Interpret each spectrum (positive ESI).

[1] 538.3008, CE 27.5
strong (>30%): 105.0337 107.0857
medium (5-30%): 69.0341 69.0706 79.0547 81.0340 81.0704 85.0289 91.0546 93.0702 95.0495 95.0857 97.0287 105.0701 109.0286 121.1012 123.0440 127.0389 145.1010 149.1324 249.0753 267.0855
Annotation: Likely formula C28H40O9 ([M+NH4]+, ion C28H44NO9+). Likely class: Prenol lipids.
Annotated peaks: 69.0341: C4H5O+; 69.0706: C5H9+; 79.0547: C6H7+; 81.0340: C5H5O+; 81.0704: C6H9+; 85.0289: C4H5O2+; 91.0546: C7H7+; 93.0702: C7H9+; 95.0495: C6H7O+; 95.0857: C7H11+; 97.0287: C5H5O2+; 105.0337: C7H5O+; 105.0701: C8H9+; 107.0857: C8H11+; 109.0286: C6H5O2+; 121.1012: C9H13+; 123.0440: C7H7O2+; 127.0389: C6H7O3+; 145.1010: C11H13+; 149.1324: C11H17+; 249.0753: C13H13O5+

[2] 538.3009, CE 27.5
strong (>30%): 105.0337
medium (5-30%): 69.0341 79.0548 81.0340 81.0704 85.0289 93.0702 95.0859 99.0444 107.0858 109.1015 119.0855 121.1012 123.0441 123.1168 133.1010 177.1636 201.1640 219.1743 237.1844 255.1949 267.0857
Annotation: Likely formula C28H40O9 ([M+NH4]+, ion C28H44NO9+). Likely class: Prenol lipids.
Annotated peaks: 69.0341: C4H5O+; 79.0548: C6H7+; 81.0340: C5H5O+; 81.0704: C6H9+; 85.0289: C4H5O2+; 93.0702: C7H9+; 95.0859: C7H11+; 99.0444: C5H7O2+; 105.0337: C7H5O+; 107.0858: C8H11+; 109.1015: C8H13+; 119.0855: C9H11+; 121.1012: C9H13+; 123.0441: C7H7O2+; 123.1168: C9H15+; 133.1010: C10H13+; 177.1636: C13H21+; 201.1640: C15H21+; 219.1743: C15H23O+; 237.1844: C15H25O2+; 255.1949: C15H27O3+; 267.0857: C13H15O6+

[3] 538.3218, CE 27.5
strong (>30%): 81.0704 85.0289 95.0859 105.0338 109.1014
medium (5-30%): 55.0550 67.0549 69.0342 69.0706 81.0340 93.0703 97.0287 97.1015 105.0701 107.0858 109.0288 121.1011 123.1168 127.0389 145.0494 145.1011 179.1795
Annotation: Likely formula C25H44O11 ([M+NH4]+, ion C25H48NO11+).
Annotated peaks: 55.0550: C4H7+; 67.0549: C5H7+; 69.0342: C4H5O+; 69.0706: C5H9+; 81.0340: C5H5O+; 81.0704: C6H9+; 85.0289: C4H5O2+; 93.0703: C7H9+; 95.0859: C7H11+; 97.0287: C5H5O2+; 97.1015: C7H13+; 105.0338: C7H5O+; 105.0701: C8H9+; 107.0858: C8H11+; 109.0288: C6H5O2+; 109.1014: C8H13+; 121.1011: C9H13+; 123.1168: C9H15+; 127.0389: C6H7O3+; 145.0494: C6H9O4+; 145.1011: C11H13+; 179.1795: C13H23+

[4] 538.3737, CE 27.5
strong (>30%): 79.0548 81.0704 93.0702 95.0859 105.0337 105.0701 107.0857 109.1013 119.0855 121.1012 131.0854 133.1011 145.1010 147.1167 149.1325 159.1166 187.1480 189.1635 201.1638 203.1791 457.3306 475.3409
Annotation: Likely formula C30H48O7 ([M+NH4]+, ion C30H52NO7+).
Annotated peaks: 79.0548: C6H7+; 81.0704: C6H9+; 93.0702: C7H9+; 95.0859: C7H11+; 105.0337: C7H5O+; 105.0701: C8H9+; 107.0857: C8H11+; 109.1013: C8H13+; 119.0855: C9H11+; 121.1012: C9H13+; 131.0854: C10H11+; 133.1011: C10H13+; 145.1010: C11H13+; 147.1167: C11H15+; 149.1325: C11H17+; 159.1166: C12H15+; 187.1480: C14H19+; 189.1635: C14H21+; 201.1638: C15H21+; 203.1791: C15H23+; 457.3306: C29H45O4+ loss of CH7NO3; 475.3409: C29H47O5+ loss of CH5NO2

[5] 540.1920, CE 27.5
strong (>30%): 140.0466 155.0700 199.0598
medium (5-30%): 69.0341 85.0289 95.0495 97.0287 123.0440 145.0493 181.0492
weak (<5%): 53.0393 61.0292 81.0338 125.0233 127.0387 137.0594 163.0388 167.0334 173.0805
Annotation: Ion formula C21H34NO15+; adduct and structure open.
Annotated peaks: 69.0341: C4H5O+; 85.0289: C4H5O2+; 95.0495: C6H7O+; 97.0287: C5H5O2+; 123.0440: C7H7O2+; 127.0387: C6H7O3+; 137.0594: C8H9O2+; 140.0466: C7H8O3+•; 145.0493: C6H9O4+; 155.0700: C8H11O3+; 173.0805: C8H13O4+; 181.0492: C9H9O4+; 199.0598: C9H11O5+

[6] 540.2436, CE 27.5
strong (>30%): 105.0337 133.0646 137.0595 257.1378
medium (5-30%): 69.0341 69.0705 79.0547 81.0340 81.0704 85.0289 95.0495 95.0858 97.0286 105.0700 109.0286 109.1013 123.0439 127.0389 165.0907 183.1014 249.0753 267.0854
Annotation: Likely formula C26H34O11 ([M+NH4]+, ion C26H38NO11+).
Ranked candidates for C26H34O11 [M+NH4]+: COc1cc(CCCO)ccc1OC(CO)COC1OC(COC(=O)c2ccccc2)C(O)C(O)C1O (in silico) (0.12); something else (0.88)
Annotated peaks: 69.0341: C4H5O+; 69.0705: C5H9+; 79.0547: C6H7+; 81.0340: C5H5O+; 81.0704: C6H9+; 85.0289: C4H5O2+; 95.0495: C6H7O+; 95.0858: C7H11+; 97.0286: C5H5O2+; 105.0337: C7H5O+; 105.0700: C8H9+; 109.0286: C6H5O2+; 109.1013: C8H13+; 123.0439: C7H7O2+; 127.0389: C6H7O3+; 133.0646: C9H9O+; 137.0595: C8H9O2+; 165.0907: C10H13O2+; 183.1014: C10H15O3+; 249.0753: C13H13O5+; 257.1378: C13H21O5+

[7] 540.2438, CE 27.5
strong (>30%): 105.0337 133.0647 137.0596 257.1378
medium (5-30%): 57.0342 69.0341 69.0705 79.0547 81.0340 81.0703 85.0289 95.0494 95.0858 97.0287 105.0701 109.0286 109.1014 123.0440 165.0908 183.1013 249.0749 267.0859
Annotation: Likely formula C26H34O11 ([M+NH4]+, ion C26H38NO11+).
Ranked candidates for C26H34O11 [M+NH4]+: COc1cc(CCCO)ccc1OC(CO)COC1OC(COC(=O)c2ccccc2)C(O)C(O)C1O (in silico) (0.12); something else (0.88)
Annotated peaks: 57.0342: C3H5O+; 69.0341: C4H5O+; 69.0705: C5H9+; 79.0547: C6H7+; 81.0340: C5H5O+; 81.0703: C6H9+; 85.0289: C4H5O2+; 95.0494: C6H7O+; 95.0858: C7H11+; 97.0287: C5H5O2+; 105.0337: C7H5O+; 105.0701: C8H9+; 109.0286: C6H5O2+; 109.1014: C8H13+; 123.0440: C7H7O2+; 133.0647: C9H9O+; 137.0596: C8H9O2+; 165.0908: C10H13O2+; 183.1013: C10H15O3+; 257.1378: C13H21O5+; 267.0859: C13H15O6+

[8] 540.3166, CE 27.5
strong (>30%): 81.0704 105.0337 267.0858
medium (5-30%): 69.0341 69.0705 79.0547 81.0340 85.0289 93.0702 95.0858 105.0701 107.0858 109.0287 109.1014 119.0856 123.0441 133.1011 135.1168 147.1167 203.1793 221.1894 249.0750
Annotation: Ion formula C28H46NO9+; adduct and structure open.
Annotated peaks: 69.0341: C4H5O+; 69.0705: C5H9+; 79.0547: C6H7+; 81.0340: C5H5O+; 81.0704: C6H9+; 85.0289: C4H5O2+; 93.0702: C7H9+; 95.0858: C7H11+; 105.0337: C7H5O+; 105.0701: C8H9+; 107.0858: C8H11+; 109.0287: C6H5O2+; 109.1014: C8H13+; 119.0856: C9H11+; 123.0441: C7H7O2+; 133.1011: C10H13+; 135.1168: C10H15+; 147.1167: C11H15+; 203.1793: C15H23+; 221.1894: C15H25O+; 267.0858: C13H15O6+

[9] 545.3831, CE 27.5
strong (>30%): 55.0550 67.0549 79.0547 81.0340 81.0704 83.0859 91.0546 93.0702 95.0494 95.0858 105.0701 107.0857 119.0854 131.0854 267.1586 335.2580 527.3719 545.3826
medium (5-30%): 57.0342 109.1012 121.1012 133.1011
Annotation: Ion formula C33H53O6+; adduct and structure open.
Annotated peaks: 55.0550: C4H7+; 57.0342: C3H5O+; 67.0549: C5H7+; 79.0547: C6H7+; 81.0340: C5H5O+; 81.0704: C6H9+; 83.0859: C6H11+; 91.0546: C7H7+; 93.0702: C7H9+; 95.0494: C6H7O+; 95.0858: C7H11+; 105.0701: C8H9+; 107.0857: C8H11+; 109.1012: C8H13+; 119.0854: C9H11+; 121.1012: C9H13+; 131.0854: C10H11+; 133.1011: C10H13+; 267.1586: C15H23O4+; 335.2580: C21H35O3+; 527.3719: C33H51O5+ loss of H2O; 545.3826: precursor

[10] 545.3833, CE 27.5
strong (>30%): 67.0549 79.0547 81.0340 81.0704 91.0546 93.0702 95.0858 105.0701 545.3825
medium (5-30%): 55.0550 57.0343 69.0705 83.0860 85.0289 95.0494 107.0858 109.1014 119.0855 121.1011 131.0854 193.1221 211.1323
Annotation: Ion formula C33H53O6+; adduct and structure open.
Annotated peaks: 55.0550: C4H7+; 57.0343: C3H5O+; 67.0549: C5H7+; 69.0705: C5H9+; 79.0547: C6H7+; 81.0340: C5H5O+; 81.0704: C6H9+; 83.0860: C6H11+; 85.0289: C4H5O2+; 91.0546: C7H7+; 93.0702: C7H9+; 95.0494: C6H7O+; 95.0858: C7H11+; 105.0701: C8H9+; 107.0858: C8H11+; 109.1014: C8H13+; 119.0855: C9H11+; 121.1011: C9H13+; 131.0854: C10H11+; 193.1221: C12H17O2+; 211.1323: C12H19O3+; 545.3825: precursor

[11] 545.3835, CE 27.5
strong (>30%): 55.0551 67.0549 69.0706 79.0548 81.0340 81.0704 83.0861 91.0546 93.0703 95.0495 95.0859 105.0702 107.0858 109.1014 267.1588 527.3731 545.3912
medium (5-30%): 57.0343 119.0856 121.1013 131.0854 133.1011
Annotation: No confident match or formula.

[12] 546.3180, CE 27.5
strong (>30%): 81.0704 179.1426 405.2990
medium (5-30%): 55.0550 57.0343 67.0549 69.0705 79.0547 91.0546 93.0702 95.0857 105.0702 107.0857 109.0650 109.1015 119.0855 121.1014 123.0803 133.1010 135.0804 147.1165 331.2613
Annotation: Ion formula C27H49NO8P+; adduct and structure open. Likely class: Glycerophospholipids.
Annotated peaks: 55.0550: C4H7+; 57.0343: C3H5O+; 67.0549: C5H7+; 69.0705: C5H9+; 79.0547: C6H7+; 81.0704: C6H9+; 91.0546: C7H7+; 93.0702: C7H9+; 95.0857: C7H11+; 105.0702: C8H9+; 107.0857: C8H11+; 109.0650: C7H9O+; 109.1015: C8H13+; 119.0855: C9H11+; 121.1014: C9H13+; 123.0803: C8H11O+; 133.1010: C10H13+; 135.0804: C9H11O+; 147.1165: C11H15+; 179.1426: C12H19O+; 405.2990: C25H41O4+

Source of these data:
Source given for the study: Prunus persica
Acquired on: Q Exactive
Title: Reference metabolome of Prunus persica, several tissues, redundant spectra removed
